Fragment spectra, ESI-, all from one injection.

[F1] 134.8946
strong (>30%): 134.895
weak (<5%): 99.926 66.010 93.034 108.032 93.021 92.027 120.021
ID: Not annotated. Eluted at 13 s. Collision energy 40.

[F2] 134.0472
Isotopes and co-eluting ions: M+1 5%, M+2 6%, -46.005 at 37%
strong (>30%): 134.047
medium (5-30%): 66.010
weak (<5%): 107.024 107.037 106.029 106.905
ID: The ion is C5H4N5-. (p = 1.00). Eluted at 17 s. Collision energy 10.

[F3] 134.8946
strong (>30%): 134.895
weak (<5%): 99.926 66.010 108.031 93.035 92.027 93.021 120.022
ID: No annotation. Eluted at 19 s. Collision energy 40.

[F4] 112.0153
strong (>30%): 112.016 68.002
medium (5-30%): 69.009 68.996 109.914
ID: C3H2N3O2-; most likely C3H3N3O2 as [M-H]-. No structure assigned. (p = 0.98). Eluted at 5 s. Collision energy 40.

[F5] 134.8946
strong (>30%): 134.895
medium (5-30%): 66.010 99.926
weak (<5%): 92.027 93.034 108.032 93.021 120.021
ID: Not annotated. Eluted at 24 s. Collision energy 40.

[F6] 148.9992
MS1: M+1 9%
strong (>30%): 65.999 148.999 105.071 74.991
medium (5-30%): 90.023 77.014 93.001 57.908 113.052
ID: Unknown. Eluted at 24 s. Collision energy 40.

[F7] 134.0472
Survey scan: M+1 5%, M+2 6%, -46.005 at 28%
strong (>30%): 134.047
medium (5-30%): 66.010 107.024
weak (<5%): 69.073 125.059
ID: The ion is C5H4N5-. (p = 1.00). Eluted at 12 s. Collision energy 10.

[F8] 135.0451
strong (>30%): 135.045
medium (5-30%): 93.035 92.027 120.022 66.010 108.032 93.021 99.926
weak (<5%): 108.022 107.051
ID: C8H7O2-; most likely C8H8O2 as [M-H]-. No structure assigned. (p = 0.95). Eluted at 26 s. Collision energy 40.
Possible structures for C8H8O2 [M-H]- (probability): 3-Hydroxyacetophenone, CC(=O)c1cccc(O)c1 0.13; 4-Hydroxyacetophenone, CC(=O)c1ccc(O)cc1 0.13; 1-[5-(hydroxymethylidene)cyclopenta-1,3-dien-1-yl]ethanone, CC(=O)C1=CC=CC1=CO 0.08; 2'-Hydroxyacetophenone, CC(=O)c1ccccc1O 0.06; Anisaldehyde, COc1ccc(C=O)cc1 0.04; not listed 0.56

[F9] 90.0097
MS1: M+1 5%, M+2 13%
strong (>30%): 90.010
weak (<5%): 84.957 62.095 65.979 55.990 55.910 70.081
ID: No annotation. Eluted at 23 s. Collision energy 40.

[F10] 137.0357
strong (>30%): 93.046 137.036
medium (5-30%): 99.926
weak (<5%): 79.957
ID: C6H5N2O2-; most likely C6H6N2O2 as [M-H]-. No structure assigned. (p = 0.98). Eluted at 9 s. Collision energy 40.
Possible structures for C6H6N2O2 [M-H]- (probability): 6-aminonicotinic acid, Nc1ccc(C(=O)O)cn1 0.09; 2-aminonicotinic acid, Nc1ncccc1C(=O)O 0.04; Urocanic acid, O=C(O)C=Cc1cnc[nH]1 0.03; not listed 0.84

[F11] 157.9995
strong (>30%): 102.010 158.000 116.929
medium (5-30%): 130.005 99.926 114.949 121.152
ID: No confident match or formula. Eluted at 22 s. Collision energy 40.

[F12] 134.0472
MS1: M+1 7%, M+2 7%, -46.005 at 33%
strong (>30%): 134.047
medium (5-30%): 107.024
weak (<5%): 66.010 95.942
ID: The ion is C5H4N5-. (p = 0.99). Eluted at 6 s. Collision energy 10.

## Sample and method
Acquired on: Thermo Orbitrap Exploris 120
Run type: pooled QC
This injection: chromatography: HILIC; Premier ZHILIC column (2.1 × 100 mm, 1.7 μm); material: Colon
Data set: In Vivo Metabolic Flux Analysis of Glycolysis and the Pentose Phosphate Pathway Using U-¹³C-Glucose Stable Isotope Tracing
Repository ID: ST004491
